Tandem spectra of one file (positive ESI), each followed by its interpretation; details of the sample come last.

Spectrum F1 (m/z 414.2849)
56.050,14% C3H6N+
57.071,8% C4H9+
69.071,7% C5H9+
72.081,5% C4H10N+
74.060,46% C3H8NO+
74.097,100% C4H12N+
81.070,19% C6H9+
84.997,5%
93.070,6% C7H9+
99.081,11% C6H11O+
102.055,32% C4H8NO2+
105.071,7% C8H9+
107.085,7% C8H11+
114.055,28% C5H8NO2+
120.066,69% C4H10NO3+
130.065,7% C9H8N+
147.117,8% C11H15+
182.117,46% C10H16NO2+
254.151,6%
277.219,6%
378.261,11%
Call: C22H40NO6+; most likely C22H39NO6 as [M+H]+. No structure assigned. Likely class: Carboxylic acids and derivatives. Retention time: 556 s.

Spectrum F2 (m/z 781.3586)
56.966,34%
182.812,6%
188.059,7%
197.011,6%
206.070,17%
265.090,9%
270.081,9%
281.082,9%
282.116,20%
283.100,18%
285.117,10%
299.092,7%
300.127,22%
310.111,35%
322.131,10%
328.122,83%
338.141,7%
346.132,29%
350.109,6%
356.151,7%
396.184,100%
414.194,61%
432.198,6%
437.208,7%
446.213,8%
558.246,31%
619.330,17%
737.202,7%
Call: Not annotated. Retention time: 559 s.

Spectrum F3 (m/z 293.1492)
51.043,3%
58.940,3%
59.050,5% C3H7O+
86.097,9% C5H12N+
91.055,9% C7H7+
100.076,33% C5H10NO+ (C10H11NO3 lost)
120.081,100% C8H10N+ (C7H11NO4 lost)
146.081,10% C6H12NO3+ (C9H9NO lost)
149.023,8% C8H5O3+ (C7H16N2O lost)
191.081,5%
214.122,5%
247.144,67% C14H19N2O2+ (CH2O2 lost)
Call: C15H21N2O4+; most likely C15H20N2O4 as [M+H]+. No structure assigned. Likely class: Carboxylic acids and derivatives. Retention time: 561 s.
Candidates for C15H20N2O4 [M+H]+, with the chance of each: CC(C)CC(=NO)C(=O)NC(Cc1ccccc1)C(=O)O, p=0.21; something else, p=0.79

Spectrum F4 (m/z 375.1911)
69.034,4%
69.071,7% C5H9+
86.097,4%
91.055,6% C7H7+
114.055,44% C5H8NO2+
120.081,4%
131.049,5% C9H7O+
136.112,3%
146.060,7% C9H8NO+
182.118,39% C10H16NO2+ (C10H11NO3 lost)
188.106,5%
198.091,9% C13H12NO+ (C7H15NO4 lost)
216.078,5%
216.102,100% C13H14NO2+ (C7H13NO3 lost)
244.097,58% C14H14NO3+ (C6H13NO2 lost)
303.334,3%
Call: C20H27N2O5+; most likely C20H26N2O5 as [M+H]+. No structure assigned. Likely class: Carboxylic acids and derivatives. Retention time: 562 s.

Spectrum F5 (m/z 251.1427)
91.055,5% C7H7+ (C11H12O lost)
93.070,7% C7H9+ (C11H10O lost)
105.070,4% C8H9+ (C10H10O lost)
121.065,34% C8H9O+ (C10H10 lost)
128.062,4% C10H8+•
143.086,15% C11H11+ (C7H8O lost)
145.065,5% C10H9O+ (C8H10 lost)
159.081,7% C11H11O+ (C7H8 lost)
171.080,10% C12H11O+ (C6H8 lost)
179.086,5% C14H11+ (C4H8O lost)
181.101,11% C14H13+ (C4H6O lost)
185.097,3% C13H13O+ (C5H6 lost)
193.100,5%
195.081,6% C14H11O+ (C4H8 lost)
195.117,6% C15H15+ (C3H4O lost)
196.088,3%
207.117,6% C16H15+ (C2H4O lost)
208.123,4%
209.096,20% C15H13O+ (C3H6 lost)
209.132,6%
218.109,7% C17H14+•
221.096,6% C16H13O+ (C2H6 lost)
222.105,5% C16H14O+•
223.112,11% C16H15O+ (C2H4 lost)
223.148,10% C17H19+ (CO lost)
233.133,13% C18H17+ (H2O lost)
236.120,14% C17H16O+•
251.143,100% C18H19O+ (precursor)
Call: Ion formula C18H19O+; adduct and structure open. Retention time: 567 s.

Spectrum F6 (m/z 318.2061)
60.045,37% C2H6NO+
67.055,8% C5H7+
69.071,10% C5H9+
70.066,51% C4H8N+
79.055,6% C6H7+
93.070,7% C7H9+
95.049,11% C6H7O+
96.081,10% C6H10N+
105.070,5% C8H9+
114.091,5% C6H12NO+
121.065,68% C8H9O+ (C11H19NO2 lost)
129.954,5%
129.965,4%
131.086,6% C10H11+ (C9H17NO3 lost)
145.065,14% C10H9O+ (C9H19NO2 lost)
145.101,10% C11H13+ (C8H15NO3 lost)
159.080,17% C11H11O+ (C8H17NO2 lost)
159.117,19% C12H15+ (C7H13NO3 lost)
169.102,7% C13H13+ (C6H15NO3 lost)
186.127,10%
187.112,100% C13H15O+ (C6H13NO2 lost)
204.139,49% C13H18NO+ (C6H10O2 lost)
230.118,10% C14H16NO2+ (C5H12O lost)
300.194,7%
303.304,7%
303.341,10%
318.207,17% C19H28NO3+ (precursor)
Call: Ion formula C19H28NO3+; adduct and structure open. Retention time: 569 s.

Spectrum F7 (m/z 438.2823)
52.062,4%
81.070,4% C6H9+
141.162,4%
142.047,15% C4H9NNaO3+
251.214,4%
278.074,4%
319.224,14%
325.860,4%
337.233,17%
376.282,50%
384.039,4%
394.253,7%
420.271,20%
438.282,100% C22H41NNaO6+ (precursor)
Call: C22H41NNaO6+; most likely C22H41NO6 as [M+Na]+. No structure assigned. Retention time: 569 s.
Candidates for C22H41NO6 [M+Na]+, with the chance of each: CC(O)C(NC(=O)CCCCCCCC1OC1CCCCCCCCO)C(=O)O (in silico), p=0.07; CC(O)C(NC(=O)CCCCCCCCCCCCCCCCC(=O)O)C(=O)O (in silico), p=0.06; something else, p=0.87

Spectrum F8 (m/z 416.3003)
56.050,18% C3H6N+
67.055,8% C5H7+
71.086,5% C5H11+
74.061,57% C3H8NO+
81.070,13% C6H9+
85.102,5% C6H13+
93.070,4% C7H9+
95.086,12% C7H11+
99.081,4% C6H11O+
102.055,42% C4H8NO2+
107.086,3% C8H11+
109.101,4% C8H13+
113.096,6% C7H13O+
120.066,100% C4H10NO3+
123.117,3% C9H15+
133.101,3%
147.117,3%
279.232,6% C18H31O2+ (C4H11NO4 lost)
380.280,11% C22H38NO4+ (2 H2O lost)
Call: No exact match. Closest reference: 3-hydroxyhexadecanoyl homoserine, CCCCCCCCCCCCCC(O)CC(=O)NC(CCO)C(=O)O ([M+H]+ 374.2901), shifted by +42.0106 (+C2H2O). 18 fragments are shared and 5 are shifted. Ion C22H42NO6+, neutral C22H41NO6. Treat the relationship as a lead only. Retention time: 569 s.

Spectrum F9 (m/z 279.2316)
55.055,4% C4H7+
57.071,3%
67.055,86% C5H7+
69.070,7% C5H9+
79.055,6% C6H7+
81.070,100% C6H9+ (C12H22O2 lost)
83.086,6% C6H11+ (C12H20O2 lost)
93.070,8% C7H9+ (C11H22O2 lost)
95.086,85% C7H11+ (C11H20O2 lost)
107.086,8% C8H11+ (C10H20O2 lost)
109.101,30% C8H13+ (C10H18O2 lost)
119.086,3%
121.102,6% C9H13+ (C9H18O2 lost)
123.117,18% C9H15+ (C9H16O2 lost)
131.085,7% C10H11+ (C8H20O2 lost)
135.117,6% C10H15+ (C8H16O2 lost)
137.132,12% C10H17+ (C8H14O2 lost)
149.023,5%
149.132,5% C11H17+ (C7H14O2 lost)
151.148,4%
163.111,4%
173.133,6%
209.154,3%
219.057,7%
279.232,8% C18H31O2+ (precursor)
Call: Ion formula C18H31O2+; adduct and structure open. Likely class: Fatty Acyls. Retention time: 572 s.

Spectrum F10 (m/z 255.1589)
57.071,21% C4H9+ (C10H14O4 lost)
59.050,4%
83.086,7% C6H11+ (C8H12O4 lost)
95.086,11% C7H11+ (C7H12O4 lost)
107.086,6% C8H11+ (C6H12O4 lost)
109.101,32% C8H13+ (C6H10O4 lost)
111.080,8% C7H11O+ (C7H12O3 lost)
123.117,5% C9H15+ (C5H8O4 lost)
125.096,8% C8H13O+ (C6H10O3 lost)
135.080,7% C9H11O+ (C5H12O3 lost)
135.117,3%
137.096,10% C9H13O+ (C5H10O3 lost)
139.075,18% C8H11O2+ (C6H12O2 lost)
149.132,21% C11H17+ (C3H6O4 lost)
151.148,21% C11H19+ (C3H4O4 lost)
153.091,5% C9H13O2+ (C5H10O2 lost)
167.143,16% C11H19O+ (C3H4O3 lost)
175.148,3%
191.142,6%
193.159,5% C13H21O+ (CH2O3 lost)
195.138,100% C12H19O2+ (C2H4O2 lost)
195.159,4%
255.159,3% C14H23O4+ (precursor)
Call: C14H23O4+; most likely C14H22O4 as [M+H]+. No structure assigned. Retention time: 575 s.

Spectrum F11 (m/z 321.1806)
84.081,4%
134.097,24% C9H12N+ (C8H13NO4 lost)
140.143,34% C9H18N+ (C8H7NO4 lost)
148.112,8% C10H14N+ (C7H11NO4 lost)
162.091,100% C10H12NO+ (C7H13NO3 lost)
176.107,11% C11H14NO+ (C6H11NO3 lost)
190.086,7%
191.117,7%
219.113,5% C12H15N2O2+ (C5H10O2 lost)
247.180,29% C15H23N2O+ (C2H2O3 lost)
275.175,62%
303.334,8%
321.180,5% C17H25N2O4+ (precursor)
Call: C17H25N2O4+; most likely C17H24N2O4 as [M+H]+. No structure assigned. Likely class: Carboxylic acids and derivatives. Retention time: 576 s.

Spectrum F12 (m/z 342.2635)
56.050,20% C3H6N+
69.070,5% C5H9+
74.061,51% C3H8NO+
81.070,5% C6H9+
83.086,4% C6H11+
95.086,4% C7H11+
102.055,45% C4H8NO2+
120.066,100% C4H10NO3+
220.215,10%
Call: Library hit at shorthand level: FA 15:1 amide of threonine | C19H35NO4 | [M+H]+. (N-acyl amide). Retention time: 584 s.

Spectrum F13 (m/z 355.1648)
73.047,4%
91.058,22%
134.096,35% C9H12N+
149.050,4%
162.091,100% C10H12NO+ (C10H11NO3 lost)
174.128,50% C12H16N+ (C8H7NO4 lost)
182.098,5% C13H12N+ (C7H11NO4 lost)
190.086,6% C11H12NO2+ (C9H11NO2 lost)
210.091,9% C14H12NO+ (C6H11NO3 lost)
281.165,13% C18H21N2O+ (C2H2O3 lost)
285.009,8%
288.893,4%
309.159,55%
332.984,3%
Call: C20H23N2O4+; most likely C20H22N2O4 as [M+H]+. No structure assigned. Likely class: Carboxylic acids and derivatives. Retention time: 584 s.

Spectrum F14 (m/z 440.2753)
70.066,36% C4H8N+
72.081,7% C4H10N+
86.097,90% C5H12N+
116.071,100% C5H10NO2+
184.133,3%
281.091,4%
307.752,3%
309.087,26%
341.265,4%
Call: C22H38N3O6+; most likely C22H37N3O6 as [M+H]+. No structure assigned. Likely class: Carboxylic acids and derivatives. Retention time: 588 s.

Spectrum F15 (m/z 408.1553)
74.097,4% C4H12N+
86.097,7% C5H12N+
132.963,5%
135.966,4%
218.265,19%
263.052,8%
263.081,100% C16H11N2O2+ (C6H11NO3 lost)
281.092,33% C16H13N2O3+ (C6H9NO2 lost)
303.310,5%
303.343,5%
309.086,47%
362.150,8% C21H20N3O3+ (CH2O2 lost)
408.153,14% C22H22N3O5+ (precursor)
Call: C22H22N3O5+; most likely C22H21N3O5 as [M+H]+. No structure assigned. Retention time: 591 s.
Candidates for C22H21N3O5 [M+H]+, with the chance of each: CC(C)C(NC(=O)c1cc2c([nH]c3ccccc32)c(-c2ccc(CO)o2)n1)C(=O)O (in silico), p=0.23; something else, p=0.77

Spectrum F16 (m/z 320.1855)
67.055,14% C5H7+
109.101,13% C8H13+
120.081,100% C8H10N+
166.086,45% C9H12NO2+ (C9H14O2 lost)
173.117,3%
Call: C18H26NO4+; most likely C18H25NO4 as [M+H]+. No structure assigned. Likely class: Carboxylic acids and derivatives. Retention time: 601 s.
Candidates for C18H25NO4 [M+H]+, with the chance of each: CC(=O)CCCCCCC(=O)NC(Cc1ccccc1)C(=O)O (in silico), p=0.11; something else, p=0.89

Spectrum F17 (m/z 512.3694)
70.066,27% C4H8N+
84.045,9% C4H6NO+
102.055,12% C4H8NO2+
115.087,100% C5H11N2O+
130.050,8% C5H8NO3+
195.091,4% C13H11N2+
303.332,4%
Call: C27H50N3O6+; most likely C27H49N3O6 as [M+H]+. No structure assigned. Likely class: Carboxylic acids and derivatives. Retention time: 607 s.
Candidates for C27H49N3O6 [M+H]+, with the chance of each: CCCCCCC=CCCCCCCCCC(=O)NC(CCC(=O)O)C(=O)NC(CCCN)C(=O)O (in silico), p=0.20; something else, p=0.80

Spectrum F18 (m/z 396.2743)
56.050,20% C3H6N+
67.055,7% C5H7+
74.061,68% C3H8NO+
95.050,5% C6H7O+
95.086,8% C7H11+
99.081,5% C6H11O+
102.055,46% C4H8NO2+
120.066,100% C4H10NO3+
121.101,4% C9H13+
151.112,5% C10H15O+
163.111,4% C11H15O+
165.127,6% C11H17O+
211.774,3%
277.215,12%
303.340,4%
378.262,11%
396.275,6% C22H38NO5+ (precursor)
Call: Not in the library, but it fragments like FA 18:3 amide of threonine offset by +15.9949 = +O. 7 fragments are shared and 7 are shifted. Formula C22H37NO5, [M+H]+. Probably an extra oxygen (hydroxylated or oxidized form); the site is not known. The link is tentative. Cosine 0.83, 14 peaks. Retention time: 610 s.

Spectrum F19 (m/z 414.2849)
56.050,15% C3H6N+
67.055,6% C5H7+
69.071,7% C5H9+
74.061,51% C3H8NO+
79.055,5% C6H7+
81.071,9% C6H9+
93.070,8% C7H9+
95.086,8% C7H11+
99.081,6% C6H11O+
102.055,49% C4H8NO2+
107.086,5% C8H11+
111.971,4%
120.066,100% C4H10NO3+
121.102,8% C9H13+
165.129,7%
218.279,23%
277.214,11%
295.225,10%
303.335,10%
378.263,13%
396.274,11% C22H38NO5+ (H2O lost)
Call: C22H40NO6+; most likely C22H39NO6 as [M+H]+. No structure assigned. Likely class: Carboxylic acids and derivatives. Retention time: 614 s.

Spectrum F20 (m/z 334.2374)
69.070,24% C5H9+
70.066,57% C4H8N+
81.070,16% C6H9+
84.081,43% C5H10N+
91.054,15% C7H7+
93.070,18% C7H9+
98.097,10% C6H12N+
105.070,31% C8H9+
107.086,13% C8H11+
109.065,44% C7H9O+
117.070,18% C9H9+
119.085,28% C9H11+
131.086,8% C10H11+
133.101,19% C10H13+
135.081,11% C9H11O+ (C11H21NO2 lost)
143.086,35% C11H11+ (C9H21NO3 lost)
145.101,100% C11H13+ (C9H19NO3 lost)
157.101,17% C12H13+ (C8H19NO3 lost)
159.117,16% C12H15+ (C8H17NO3 lost)
161.097,9% C11H13O+ (C9H19NO2 lost)
161.132,72% C12H17+ (C8H15NO3 lost)
178.159,8% C12H20N+ (C8H12O3 lost)
185.132,80% C14H17+ (C6H15NO3 lost)
202.160,10% C14H20N+ (C6H12O3 lost)
203.143,67% C14H19O+ (C6H13NO2 lost)
220.169,37% C14H22NO+ (C6H10O2 lost)
221.144,11%
303.333,10%
Call: Ion formula C20H32NO3+; adduct and structure open. Retention time: 616 s.

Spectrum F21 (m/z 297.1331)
69.034,3%
81.034,8% C5H5O+
91.058,4%
105.070,3%
107.086,5% C8H11+ (C7H10O6 lost)
133.065,100% C9H9O+ (C6H12O5 lost)
218.823,10%
267.000,8%
281.052,4%
283.031,16%
Call: C15H21O6+; most likely C15H20O6 as [M+H]+. No structure assigned. Likely class: Benzene and substituted derivatives. Retention time: 616 s.

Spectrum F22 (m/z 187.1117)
81.070,6% C6H9+ (C7H6O lost)
83.086,3%
88.022,12%
91.055,9% C7H7+ (C6H8O lost)
105.034,100% C7H5O+ (C6H10 lost)
107.050,3%
109.065,7% C7H9O+ (C6H6 lost)
141.069,5% C11H9+ (C2H6O lost)
169.101,8% C13H13+ (H2O lost)
187.111,34% C13H15O+ (precursor)
Call: Ion formula C13H15O+; adduct and structure open. Retention time: 618 s.

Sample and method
Sample origin: Bacillus subtilis and Botrytis cinerea
Mass spectrometer: Q Exactive HF
Study design: Native metabolomics of exometabolomes from Bacillus subtilis, Botrytis cinerea and their co-culture, probed with Bacillus extracellular matrix proteins. The design compares the co-culture with each monoculture to study antagonism.
Sample: method: native metabolomics, Q Exactive HF; treatment: co-culture
Study: 20220712- Native metabolomics
